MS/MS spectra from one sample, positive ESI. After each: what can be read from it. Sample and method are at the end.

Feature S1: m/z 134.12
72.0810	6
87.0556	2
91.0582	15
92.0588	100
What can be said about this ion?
Unassigned. Eluted at 12.1 min.

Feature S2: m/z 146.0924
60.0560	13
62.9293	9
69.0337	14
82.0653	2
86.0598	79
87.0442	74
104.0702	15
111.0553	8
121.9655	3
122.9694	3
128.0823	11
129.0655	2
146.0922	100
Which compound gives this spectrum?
Putatively 4-guanidinobutanoic acid (C5H11N3O2, [M+H]+): N=C(N)NCCCC(=O)O. Eluted at 12.5 min.
Peak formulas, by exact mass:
  m/z 69.0337 C4H5O+ (CH7N3O lost)
  m/z 86.0598 C4H8NO+ (CH4N2O lost)
  m/z 87.0442 C4H7O2+ (piece *CCCC(=O)O)
  m/z 104.0702 C4H10NO2+ (CH2N2 lost)
  m/z 111.0553 C5H7N2O+ (H2O + NH3 lost)
  m/z 128.0823 C5H10N3O+ (H2O lost)
  m/z 129.0655 C5H9N2O2+ (NH3 lost)
  m/z 146.0922 precursor

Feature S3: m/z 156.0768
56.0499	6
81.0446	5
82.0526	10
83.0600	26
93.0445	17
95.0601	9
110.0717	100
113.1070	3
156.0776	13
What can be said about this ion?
[M+H]+ of histidine (C6H9N3O2); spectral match. NC(Cc1c[nH]cn1)C(=O)O. Class: Organic acids and derivatives / Carboxylic acids and derivatives. Eluted at 12.7 min.
Peak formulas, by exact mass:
  m/z 56.0499 C3H6N+
  m/z 81.0446 C4H5N2+ (piece *Cc1c[nH]cn1)
  m/z 83.0600 C4H7N2+ (piece *Cc1c[nH]cn1)
  m/z 93.0445 C5H5N2+ (CH5NO2 lost)
  m/z 95.0601 C5H7N2+ (CH3NO2 lost)
  m/z 110.0717 C5H8N3+ histidine immonium
  m/z 156.0776 precursor

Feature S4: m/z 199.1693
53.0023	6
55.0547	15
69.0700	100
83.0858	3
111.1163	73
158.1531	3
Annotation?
Not annotated. Eluted at 12.9 min.

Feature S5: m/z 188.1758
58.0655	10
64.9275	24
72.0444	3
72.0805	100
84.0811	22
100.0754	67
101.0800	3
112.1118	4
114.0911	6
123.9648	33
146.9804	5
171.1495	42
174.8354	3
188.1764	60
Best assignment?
Level 3: C9H21N3O | [M+H]+ | N1-Acetylspermidine or isomer | C(CCNCCCCN)NC(C)=O. Eluted at 13.4 min.
Peak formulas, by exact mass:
  m/z 58.0655 C3H8N+
  m/z 72.0444 C3H6NO+
  m/z 72.0805 C4H10N+
  m/z 84.0811 C5H10N+
  m/z 100.0754 C5H10NO+ (C4H12N2 lost)
  m/z 112.1118 C7H14N+ (C2H8N2O lost)
  m/z 114.0911 C6H12NO+ (C3H10N2 lost)
  m/z 171.1495 C9H19N2O+ (NH3 lost)
  m/z 188.1764 precursor

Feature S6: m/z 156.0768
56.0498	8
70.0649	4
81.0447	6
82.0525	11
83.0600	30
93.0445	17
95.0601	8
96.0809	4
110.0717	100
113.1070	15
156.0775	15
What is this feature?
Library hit: histidine; C6H9N3O2; [M+H]+; NC(Cc1c[nH]cn1)C(=O)O. Class: Organic acids and derivatives > Carboxylic acids and derivatives. Eluted at 13.5 min.
Peak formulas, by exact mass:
  m/z 56.0498 C3H6N+
  m/z 81.0447 C4H5N2+ (piece *Cc1c[nH]cn1)
  m/z 83.0600 C4H7N2+ (piece *Cc1c[nH]cn1)
  m/z 93.0445 C5H5N2+ (CH5NO2 lost)
  m/z 95.0601 C5H7N2+ (CH3NO2 lost)
  m/z 110.0717 C5H8N3+ histidine immonium
  m/z 156.0775 precursor

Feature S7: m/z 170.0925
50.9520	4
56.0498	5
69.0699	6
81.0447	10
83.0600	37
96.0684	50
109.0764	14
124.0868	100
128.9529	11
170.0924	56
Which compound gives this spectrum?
3-methylhistidine, C7H11N3O2, [M+H]+, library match (level 2). SMILES n1(C)cncc1CC(N)C(=O)O The spectrum does not separate it from alpha-Methylhistidine (CC(N)(Cc1c[nH]cn1)C(=O)O). Class: Organic acids and derivatives > Carboxylic acids and derivatives. Eluted at 14.6 min.
Peak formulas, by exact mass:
  m/z 56.0498 C3H6N+
  m/z 81.0447 C4H5N2+ (C3H7NO2 lost)
  m/z 83.0600 C4H7N2+ (C3H5NO2 lost)
  m/z 109.0764 C6H9N2+ (CH3NO2 lost)
  m/z 124.0868 C6H10N3+ (CH2O2 lost)
  m/z 170.0924 precursor

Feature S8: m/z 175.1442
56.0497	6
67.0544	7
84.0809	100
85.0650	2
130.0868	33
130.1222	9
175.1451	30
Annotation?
[M+H]+ of N6,N6-Dimethyllysine (C8H18N2O2); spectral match. CN(C)CCCCC(N)C(=O)O. Eluted at 16.0 min.
Peak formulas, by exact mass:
  m/z 56.0497 C3H6N+
  m/z 67.0544 C5H7+
  m/z 84.0809 C5H10N+ (C3H9NO2 lost)
  m/z 85.0650 C5H9O+ (C3H10N2O lost)
  m/z 130.0868 C6H12NO2+ (C2H7N lost)
  m/z 130.1222 C7H16NO+ (CH3NO lost)
  m/z 175.1451 precursor

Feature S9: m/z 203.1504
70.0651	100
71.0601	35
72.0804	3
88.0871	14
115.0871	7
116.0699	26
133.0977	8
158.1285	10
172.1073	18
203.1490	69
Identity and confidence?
Neutral formula C8H18N4O2 ([M+H]+); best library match Symmetric dimethylarginine, SMILES CN=C(NC)NCCCC(N)C(=O)O. Eluted at 16.0 min.
Peak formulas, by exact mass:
  m/z 70.0651 C4H8N+
  m/z 71.0601 C3H7N2+
  m/z 72.0804 C4H10N+
  m/z 88.0871 C3H10N3+
  m/z 115.0871 C5H11N2O+ (C3H8N2O lost)
  m/z 116.0699 C5H10NO2+ (piece *CCCC(N)C(=O)O)
  m/z 133.0977 C5H13N2O2+ (piece *NCCCC(N)C(=O)O)
  m/z 158.1285 C7H16N3O+ (CH3NO lost)
  m/z 172.1073 C7H14N3O2+ (CH5N lost)
  m/z 203.1490 precursor

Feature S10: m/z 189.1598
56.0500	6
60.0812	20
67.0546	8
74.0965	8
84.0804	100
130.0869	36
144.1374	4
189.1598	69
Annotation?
Level 2: Nepsilon,nepsilon,nepsilon-trimethyllysine | C9H20N2O2 | [M+H]+ | C[N+](C)(C)CCCCC(N)C(=O)[O-]. Eluted at 16.4 min.
Peak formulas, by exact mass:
  m/z 56.0500 C3H6N+
  m/z 60.0812 C3H10N+ protonated trimethylamine
  m/z 67.0546 C5H7+
  m/z 84.0804 C5H10N+
  m/z 130.0869 C6H12NO2+ (C3H9N lost)
  m/z 144.1374 C8H18NO+ (CH3NO lost)
  m/z 189.1598 precursor

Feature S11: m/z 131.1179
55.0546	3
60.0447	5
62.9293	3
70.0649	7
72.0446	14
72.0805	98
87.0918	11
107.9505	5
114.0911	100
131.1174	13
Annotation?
C6H14N2O, seen as [M+H]+. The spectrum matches N-acetylputrescine, CC(=O)NCCCCN (MSI level 2). (Organic acids and derivatives / Carboximidic acids and derivatives). Eluted at 16.6 min.
Peak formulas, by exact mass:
  m/z 55.0546 C4H7+ (C2H8N2O lost)
  m/z 60.0447 C2H6NO+ (C4H9N lost)
  m/z 72.0446 C3H6NO+ (C3H9N lost)
  m/z 72.0805 C4H10N+ (piece *CCCCN)
  m/z 114.0911 C6H12NO+ (NH3 lost)
  m/z 131.1174 precursor

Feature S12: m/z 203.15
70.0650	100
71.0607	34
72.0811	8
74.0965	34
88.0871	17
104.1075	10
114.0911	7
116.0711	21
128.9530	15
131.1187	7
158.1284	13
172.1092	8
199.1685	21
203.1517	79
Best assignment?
C8H18N4O2, [M+H]+: Symmetric dimethylarginine or an isomer (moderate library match). CN=C(NC)NCCCC(N)C(=O)O The spectrum does not separate it from N,N-dimethylarginine (CN(C)C(=N)NCCCC(N)C(=O)O). Eluted at 17.0 min.
Peak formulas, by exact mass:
  m/z 70.0650 C4H8N+
  m/z 71.0607 C3H7N2+
  m/z 72.0811 C4H10N+
  m/z 88.0871 C3H10N3+
  m/z 116.0711 C5H10NO2+ (C3H9N3 lost)
  m/z 158.1284 C7H16N3O+ (CH3NO lost)
  m/z 203.1517 precursor

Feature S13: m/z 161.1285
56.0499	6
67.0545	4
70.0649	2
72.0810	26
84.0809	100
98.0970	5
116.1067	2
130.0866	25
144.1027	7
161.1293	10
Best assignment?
Putatively N-Methyllysine (C7H16N2O2, [M+H]+): C(N)(CCCCNC)C(=O)O. Belongs to Carboxylic acids and derivatives. Eluted at 17.2 min.
Peak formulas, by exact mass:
  m/z 56.0499 C3H6N+
  m/z 67.0545 C5H7+ (C2H10N2O2 lost)
  m/z 84.0809 C5H10N+ (C2H7NO2 lost)
  m/z 98.0970 C6H12N+ (CH5NO2 lost)
  m/z 116.1067 C6H14NO+ (CH3NO lost)
  m/z 130.0866 C6H12NO2+ (CH5N lost)
  m/z 144.1027 C7H14NO2+ (NH3 lost)
  m/z 161.1293 precursor

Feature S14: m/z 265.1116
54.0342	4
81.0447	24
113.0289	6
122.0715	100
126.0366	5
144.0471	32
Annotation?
Putatively Thiamine (C12H17N4OS, [M]+): Cc1ncc(C[n+]2csc(CCO)c2C)c(=N)[nH]1. Eluted at 17.3 min.
Peak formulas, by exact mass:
  m/z 54.0342 C3H4N+
  m/z 81.0447 C4H5N2+
  m/z 122.0715 C6H8N3+ (piece *Cc1cnc(C)[nH]c1=N)
  m/z 126.0366 C6H8NS+
  m/z 144.0471 C6H10NOS+

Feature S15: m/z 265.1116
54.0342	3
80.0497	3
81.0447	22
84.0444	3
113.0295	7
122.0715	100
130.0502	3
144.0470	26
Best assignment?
Thiamine, C12H17N4OS, [M]+, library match (level 2). SMILES Cc1ncc(C[n+]2csc(CCO)c2C)c(=N)[nH]1. Eluted at 18.1 min.
Peak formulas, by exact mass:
  m/z 54.0342 C3H4N+
  m/z 80.0497 C5H6N+
  m/z 81.0447 C4H5N2+
  m/z 122.0715 C6H8N3+ (piece *Cc1cnc(C)[nH]c1=N)
  m/z 144.0470 C6H10NOS+

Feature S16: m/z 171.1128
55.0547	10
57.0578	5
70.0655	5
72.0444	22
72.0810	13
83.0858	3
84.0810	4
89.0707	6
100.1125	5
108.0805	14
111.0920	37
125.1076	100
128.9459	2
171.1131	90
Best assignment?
Unassigned. Eluted at 18.4 min.

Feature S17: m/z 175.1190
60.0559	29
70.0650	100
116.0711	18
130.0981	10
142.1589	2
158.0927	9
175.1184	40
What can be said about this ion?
Putatively Arginine (C6H14N4O2, [M+H]+): N=C(N)NCCCC(N)C(=O)O. Compound class: Carboxylic acids and derivatives. Eluted at 19.3 min.
Peak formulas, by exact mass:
  m/z 70.0650 C4H8N+
  m/z 116.0711 C5H10NO2+ (piece *CCCC(N)C(=O)O)
  m/z 130.0981 C5H12N3O+ (CH3NO lost)
  m/z 158.0927 C6H12N3O2+ (NH3 lost)
  m/z 175.1184 precursor

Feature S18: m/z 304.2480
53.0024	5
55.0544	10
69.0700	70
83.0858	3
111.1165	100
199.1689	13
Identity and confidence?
No confident match or formula. Eluted at 20.1 min.

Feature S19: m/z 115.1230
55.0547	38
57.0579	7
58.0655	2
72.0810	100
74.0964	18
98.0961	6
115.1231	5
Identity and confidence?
No confident match or formula. Eluted at 20.2 min.

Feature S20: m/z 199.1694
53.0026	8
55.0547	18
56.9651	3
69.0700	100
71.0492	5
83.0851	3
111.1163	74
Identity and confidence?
Unassigned. Eluted at 20.5 min.

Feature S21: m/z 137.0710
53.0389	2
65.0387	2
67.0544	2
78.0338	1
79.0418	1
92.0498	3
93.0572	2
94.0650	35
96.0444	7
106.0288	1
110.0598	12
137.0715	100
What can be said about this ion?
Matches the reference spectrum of 1-Methylnicotinamide. Formula C7H9N2O, ion [M]+, structure C[n+]1cccc(C(N)=O)c1. (Organoheterocyclic compounds / Pyridines and derivatives). Eluted at 21.5 min.
Peak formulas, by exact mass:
  m/z 53.0389 C4H5+ (C3H4N2O lost)
  m/z 65.0387 C5H5+ (C2H4N2O lost)
  m/z 67.0544 C5H7+ (C2H2N2O lost)
  m/z 78.0338 C5H4N+ (C2H5NO lost)
  m/z 92.0498 C6H6N+ (CH3NO lost)
  m/z 94.0650 C6H8N+ (HNCO lost)
  m/z 96.0444 C5H6NO+ (C2H3N lost)
  m/z 106.0288 C6H4NO+ (CH5N lost)
  m/z 110.0598 C6H8NO+ (HCN lost)
  m/z 137.0715 precursor

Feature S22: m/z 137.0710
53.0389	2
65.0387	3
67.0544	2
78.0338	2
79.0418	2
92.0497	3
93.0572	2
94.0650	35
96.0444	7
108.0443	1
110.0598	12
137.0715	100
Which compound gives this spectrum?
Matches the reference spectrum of 1-Methylnicotinamide. Formula C7H9N2O, ion [M]+, structure C[n+]1cccc(C(N)=O)c1. Eluted at 22.0 min.
Peak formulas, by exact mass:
  m/z 53.0389 C4H5+ (C3H4N2O lost)
  m/z 65.0387 C5H5+ (C2H4N2O lost)
  m/z 67.0544 C5H7+ (C2H2N2O lost)
  m/z 78.0338 C5H4N+ (C2H5NO lost)
  m/z 92.0497 C6H6N+ (CH3NO lost)
  m/z 94.0650 C6H8N+ (HNCO lost)
  m/z 96.0444 C5H6NO+ (C2H3N lost)
  m/z 108.0443 C6H6NO+ (CH3N lost)
  m/z 110.0598 C6H8NO+ (HCN lost)
  m/z 137.0715 precursor

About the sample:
Organism: Homo sapiens
Acquired on: Q Exactive
Preparation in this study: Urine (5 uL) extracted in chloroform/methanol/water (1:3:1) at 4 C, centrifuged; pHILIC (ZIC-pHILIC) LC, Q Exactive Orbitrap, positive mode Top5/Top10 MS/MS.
Sample metadata: material: urine; method: pHILIC, Q Exactive, positive mode MS/MS; clinical group: resistant hypertension patients; smoking: NonSmoker; extract: chloroform/methanol/water (1:3:1)
Title: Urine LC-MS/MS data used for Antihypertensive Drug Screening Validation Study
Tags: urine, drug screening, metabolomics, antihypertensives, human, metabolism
